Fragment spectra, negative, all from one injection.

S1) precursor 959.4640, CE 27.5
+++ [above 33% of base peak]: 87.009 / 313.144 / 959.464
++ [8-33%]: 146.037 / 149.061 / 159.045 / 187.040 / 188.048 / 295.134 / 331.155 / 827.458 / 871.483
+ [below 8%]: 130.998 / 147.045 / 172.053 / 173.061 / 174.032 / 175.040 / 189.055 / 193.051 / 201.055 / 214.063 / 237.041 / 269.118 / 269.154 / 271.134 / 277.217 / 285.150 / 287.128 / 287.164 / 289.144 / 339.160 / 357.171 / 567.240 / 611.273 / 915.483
Unassigned.

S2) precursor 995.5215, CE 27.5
+++ [above 33% of base peak]: 995.522 [C51H79O19- (precursor)]
++ [8-33%]: 71.014 [C3H3O2-] / 85.030 [C4H5O2-] / 87.009 [C3H3O3-] / 99.009 [C4H3O3-] / 113.024 [C5H5O3-]
+ [below 8%]: 69.034 / 72.993 / 73.029 [C3H5O2-] / 75.009 [C2H3O3-] / 83.014 [C4H3O2-] / 86.001 / 87.045 [C4H7O2-] / 89.024 [C3H5O3-] / 95.014 [C5H3O2-] / 97.029 / 101.024 [C4H5O3-] / 103.040 / 111.009 / 112.017 / 115.040 [C5H7O3-] / 119.035 / 125.025 [C6H5O3-] / 131.035 [C5H7O4-] / 139.004 / 143.035 [C6H7O4-] / 145.050 [C6H9O4-] / 147.045 / 157.014 / 163.061 / 205.072 / 509.357 / 579.405 / 625.410 / 703.406 / 977.514
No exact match. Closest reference: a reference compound, CC1OC(OC2C(O)C(C(=O)O)OC(OC3CCC4(C)C(CCC5(C)C4C=CC4=C6CC(C)(C)CC(O)C6(C)CCC45C)C3(C)C)C2OC2OCC(O)C(O)C2O)C(O)C(O)C1O ([M+HCOO]- 939.4959), shifted by +56.0262 (+C3H4O). Likely C50H78O17, observed as [M+HCOO]-. The scaffold is a hypothesis. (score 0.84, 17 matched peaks).

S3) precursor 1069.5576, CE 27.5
+++ [above 33% of base peak]: 1069.557 [C54H85O21- (precursor)]
++ [8-33%]: 85.029 [C4H5O2-]
+ [below 8%]: 75.009 [C2H3O3-] / 83.014 [C4H3O2-] / 86.001 / 87.009 [C3H3O3-] / 87.045 [C4H7O2-] / 89.024 [C3H5O3-] / 95.014 [C5H3O2-] / 96.993 [C4HO3-] / 97.029 [C5H5O2-] / 99.009 [C4H3O3-] / 101.024 [C4H5O3-] / 103.040 [C4H7O3-] / 111.009 [C5H3O3-] / 113.024 [C5H5O3-] / 115.040 [C5H7O3-] / 119.035 [C4H7O4-] / 125.025 [C6H5O3-] / 129.019 [C5H5O4-] / 131.035 [C5H7O4-] / 143.035 [C6H7O4-] / 145.050 [C6H9O4-] / 161.046 [C6H9O5-] / 163.061 [C6H11O5-] / 205.072 [C8H13O6-] / 583.400 / 653.438 / 743.438 [C42H63O11-] / 1051.549 [C54H83O20- (loss of H2O)] / 1052.042 / 1052.532
Ion C54H85O21-, likely [M-H]- of C54H86O21; structure open. Confidence 0.98.

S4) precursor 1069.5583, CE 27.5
+++ [above 33% of base peak]: 99.045 [C5H7O2-] / 1069.559 [C54H85O21- (precursor)]
++ [8-33%]: 925.516 [C48H77O17- (loss of C6H8O4)]
+ [below 8%]: 75.009 [C2H3O3-] / 85.029 [C4H5O2-] / 87.009 [C3H3O3-] / 89.024 [C3H5O3-] / 95.014 / 96.960 / 99.009 [C4H3O3-] / 101.024 [C4H5O3-] / 103.040 / 113.024 [C5H5O3-] / 131.035 / 143.035 [C6H7O4-] / 205.071 / 439.355 / 509.400 / 926.515 / 1051.550
Ion C54H85O21-, likely [M-H]- of C54H86O21; structure open. Confidence 0.99.

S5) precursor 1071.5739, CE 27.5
+++ [above 33% of base peak]: 1071.575 [C54H87O21- (precursor)]
++ [8-33%]: 85.029 [C4H5O2-] / 284.032 [C15H8O6-•] / 299.056 [C16H11O6-]
+ [below 8%]: 75.009 [C2H3O3-] / 83.014 [C4H3O2-] / 86.001 / 87.009 [C3H3O3-] / 87.045 [C4H7O2-] / 89.024 [C3H5O3-] / 95.014 [C5H3O2-] / 97.029 [C5H5O2-] / 99.009 [C4H3O3-] / 101.024 [C4H5O3-] / 103.040 [C4H7O3-] / 111.009 [C5H3O3-] / 113.024 [C5H5O3-] / 115.040 [C5H7O3-] / 125.024 [C6H5O3-] / 131.035 [C5H7O4-] / 139.004 / 143.035 [C6H7O4-] / 145.051 [C6H9O4-] / 161.045 [C6H9O5-] / 163.061 [C6H11O5-] / 205.071 [C8H13O6-] / 240.042 / 255.030 / 283.025 / 285.037 / 299.022 / 300.061 / 314.043 [C16H10O7-•] / 329.066 [C17H13O7-] / 585.415 / 1053.576
Ion C54H87O21-, likely [M-H]- of C54H88O21; structure open. Confidence 0.95.

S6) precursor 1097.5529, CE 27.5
+++ [above 33% of base peak]: 1097.553 [C55H85O22- (precursor)]
++ [8-33%]: 85.029 [C4H5O2-] / 1037.532 [C53H81O20- (loss of C2H4O2)]
+ [below 8%]: 78.959 / 83.014 [C4H3O2-] / 86.001 / 87.009 [C3H3O3-] / 87.045 [C4H7O2-] / 89.024 [C3H5O3-] / 95.014 [C5H3O2-] / 97.029 / 99.009 [C4H3O3-] / 101.024 [C4H5O3-] / 103.040 [C4H7O3-] / 111.009 / 113.024 [C5H5O3-] / 115.040 [C5H7O3-] / 119.035 [C4H7O4-] / 129.019 [C5H5O4-] / 131.035 [C5H7O4-] / 143.035 [C6H7O4-] / 145.050 / 152.995 / 157.013 / 161.045 / 163.061 [C6H11O5-] / 205.072 [C8H13O6-] / 551.373 / 621.419 / 771.431 / 1019.522 / 1038.533 / 1079.545 [C55H83O21- (loss of H2O)]
The ion is C55H85O22-. Confidence 0.96.

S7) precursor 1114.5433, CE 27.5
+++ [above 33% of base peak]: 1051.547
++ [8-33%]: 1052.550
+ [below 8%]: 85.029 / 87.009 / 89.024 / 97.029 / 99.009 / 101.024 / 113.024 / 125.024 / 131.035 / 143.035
No annotation.

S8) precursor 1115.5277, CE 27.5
+++ [above 33% of base peak]: 1115.527 [C54H83O24- (precursor)]
++ [8-33%]: 99.009 [C4H3O3-]
+ [below 8%]: 83.014 [C4H3O2-] / 85.029 [C4H5O2-] / 86.001 / 87.009 [C3H3O3-] / 87.045 [C4H7O2-] / 89.024 [C3H5O3-] / 95.014 [C5H3O2-] / 97.030 [C5H5O2-] / 101.024 [C4H5O3-] / 103.040 [C4H7O3-] / 111.009 [C5H3O3-] / 113.024 [C5H5O3-] / 115.004 [C4H3O4-] / 115.040 [C5H7O3-] / 119.035 [C4H7O4-] / 125.025 [C6H5O3-] / 131.035 [C5H7O4-] / 143.035 [C6H7O4-] / 145.051 [C6H9O4-] / 157.014 [C6H5O5-] / 161.046 [C6H9O5-] / 163.061 [C6H11O5-] / 205.071 [C8H13O6-] / 284.033 / 299.055 / 789.407 [C42H61O14-]
Ion C54H83O24-, likely [M-H]- of C54H84O24; structure open. Confidence 0.97.

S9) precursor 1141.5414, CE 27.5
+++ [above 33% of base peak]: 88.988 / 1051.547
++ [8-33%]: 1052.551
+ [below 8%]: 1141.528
Unknown.
